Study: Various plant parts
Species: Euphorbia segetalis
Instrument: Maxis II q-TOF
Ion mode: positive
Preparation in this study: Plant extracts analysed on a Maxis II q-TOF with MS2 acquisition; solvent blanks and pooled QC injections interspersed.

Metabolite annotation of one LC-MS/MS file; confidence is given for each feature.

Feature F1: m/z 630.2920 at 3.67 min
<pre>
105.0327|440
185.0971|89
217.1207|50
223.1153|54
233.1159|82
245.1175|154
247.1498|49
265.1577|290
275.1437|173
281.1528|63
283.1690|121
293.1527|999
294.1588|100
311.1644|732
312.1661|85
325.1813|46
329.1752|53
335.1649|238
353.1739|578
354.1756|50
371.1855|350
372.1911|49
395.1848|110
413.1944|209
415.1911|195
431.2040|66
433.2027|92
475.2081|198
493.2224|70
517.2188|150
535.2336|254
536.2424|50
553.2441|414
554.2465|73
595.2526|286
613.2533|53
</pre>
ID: Ion C33H44NO11+, likely [M+NH4]+ of C33H40O11; structure open.
Peaks: m/z 595.2526 C33H39O10+ loss of H2O + NH3; m/z 553.2441 C31H37O9+ loss of C2H7NO2; m/z 535.2336 C31H35O8+ loss of C2H9NO3; m/z 517.2188 C31H33O7+; m/z 493.2224 C29H33O7+; m/z 431.2040 C24H31O7+; m/z 413.1944 C24H29O6+; m/z 395.1848 C24H27O5+; m/z 371.1855 C22H27O5+; m/z 353.1739 C22H25O4+; m/z 335.1649 C22H23O3+; m/z 329.1752 C20H25O4+; m/z 311.1644 C20H23O3+; m/z 293.1527 C20H21O2+; m/z 283.1690 C19H23O2+; m/z 281.1528 C19H21O2+; m/z 265.1577 C19H21O+; m/z 245.1175 C15H17O3+; m/z 233.1159 C14H17O3+; m/z 105.0327 C7H5O+

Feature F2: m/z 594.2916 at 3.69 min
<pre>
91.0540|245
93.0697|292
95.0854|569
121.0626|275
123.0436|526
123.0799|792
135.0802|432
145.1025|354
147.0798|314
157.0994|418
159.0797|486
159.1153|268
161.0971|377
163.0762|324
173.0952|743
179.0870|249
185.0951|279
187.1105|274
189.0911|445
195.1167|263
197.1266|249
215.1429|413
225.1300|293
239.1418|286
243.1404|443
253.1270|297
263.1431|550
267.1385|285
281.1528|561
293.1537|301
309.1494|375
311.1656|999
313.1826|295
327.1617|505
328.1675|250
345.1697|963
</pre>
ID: The ion is C30H44NO11+.
Peaks: m/z 345.1697 C20H25O5+; m/z 313.1826 C23H23N+•; m/z 311.1656 C23H21N+•; m/z 309.1494 C23H19N+•; m/z 293.1537 C20H21O2+; m/z 281.1528 C19H21O2+; m/z 267.1385 C18H19O2+; m/z 263.1431 C19H19O+; m/z 253.1270 C10H21O7+; m/z 239.1418 C17H19O+; m/z 215.1429 C15H19O+; m/z 195.1167 C15H15+; m/z 189.0911 C12H13O2+; m/z 187.1105 C13H15O+; m/z 185.0951 C13H13O+; m/z 173.0952 C12H13O+; m/z 159.0797 C11H11O+; m/z 147.0798 C10H11O+; m/z 135.0802 C9H11O+; m/z 123.0799 C8H11O+; m/z 123.0436 C7H7O2+; m/z 95.0854 C7H11+; m/z 93.0697 C7H9+; m/z 91.0540 C7H7+

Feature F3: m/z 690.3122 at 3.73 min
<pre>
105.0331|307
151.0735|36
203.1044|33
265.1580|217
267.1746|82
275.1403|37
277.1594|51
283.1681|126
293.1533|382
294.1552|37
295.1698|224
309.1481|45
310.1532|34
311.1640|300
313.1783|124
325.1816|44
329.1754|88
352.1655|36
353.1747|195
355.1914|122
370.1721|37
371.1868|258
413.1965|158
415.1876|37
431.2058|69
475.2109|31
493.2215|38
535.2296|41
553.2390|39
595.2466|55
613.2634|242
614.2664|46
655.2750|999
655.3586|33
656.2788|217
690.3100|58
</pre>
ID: The ion is C35H48NO13+.
Peaks: m/z 690.3100 C35H48NO13+ precursor; m/z 655.2750 C35H43O12+ loss of H2O + NH3; m/z 613.2634 C33H41O11+ loss of C2H7NO2; m/z 431.2058 C24H31O7+; m/z 413.1965 C24H29O6+; m/z 371.1868 C25H25NO2+•; m/z 355.1914 C25H25NO+•; m/z 353.1747 C22H25O4+; m/z 329.1754 C20H25O4+; m/z 313.1783 C20H25O3+; m/z 311.1640 C20H23O3+; m/z 309.1481 C20H21O3+; m/z 295.1698 C20H23O2+; m/z 293.1533 C20H21O2+; m/z 283.1681 C19H23O2+; m/z 267.1746 C19H23O+; m/z 265.1580 C19H21O+; m/z 105.0331 C7H5O+

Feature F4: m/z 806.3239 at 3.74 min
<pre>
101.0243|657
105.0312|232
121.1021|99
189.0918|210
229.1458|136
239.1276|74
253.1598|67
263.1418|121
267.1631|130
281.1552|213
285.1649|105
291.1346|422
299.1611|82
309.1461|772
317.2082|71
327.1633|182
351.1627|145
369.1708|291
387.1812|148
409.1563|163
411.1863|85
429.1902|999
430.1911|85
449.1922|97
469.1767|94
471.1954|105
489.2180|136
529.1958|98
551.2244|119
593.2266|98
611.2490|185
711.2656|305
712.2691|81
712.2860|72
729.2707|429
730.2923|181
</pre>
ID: The ion is C39H52NO17+.
Peaks: m/z 730.2923 C33H48NO17+ loss of C6H4; m/z 729.2707 C37H45O15+ loss of C2H7NO2; m/z 711.2656 C37H43O14+ loss of C2H9NO3; m/z 611.2490 C33H39O11+; m/z 551.2244 C31H35O9+; m/z 489.2180 C19H37O14+; m/z 469.1767 C15H33O16+; m/z 429.1902 C24H29O7+; m/z 411.1863 C17H31O11+; m/z 409.1563 C31H21O+; m/z 387.1812 C25H25NO3+•; m/z 369.1708 C25H23NO2+•; m/z 351.1627 C15H27O9+; m/z 327.1633 C13H27O9+; m/z 263.1418 C19H19O+; m/z 239.1276 C13H19O4+; m/z 229.1458 C15H19NO+•

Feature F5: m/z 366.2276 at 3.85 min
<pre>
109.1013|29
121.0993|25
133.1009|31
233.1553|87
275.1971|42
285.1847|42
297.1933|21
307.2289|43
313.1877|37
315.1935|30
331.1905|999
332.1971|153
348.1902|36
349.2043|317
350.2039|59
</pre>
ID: Ion C20H32NO5+, likely [M+NH4]+ of C20H28O5; structure open.
Peaks: m/z 332.1971 C20H28O4+•; m/z 331.1905 C20H27O4+ loss of H2O + NH3; m/z 285.1847 C19H25O2+ loss of CH7NO3
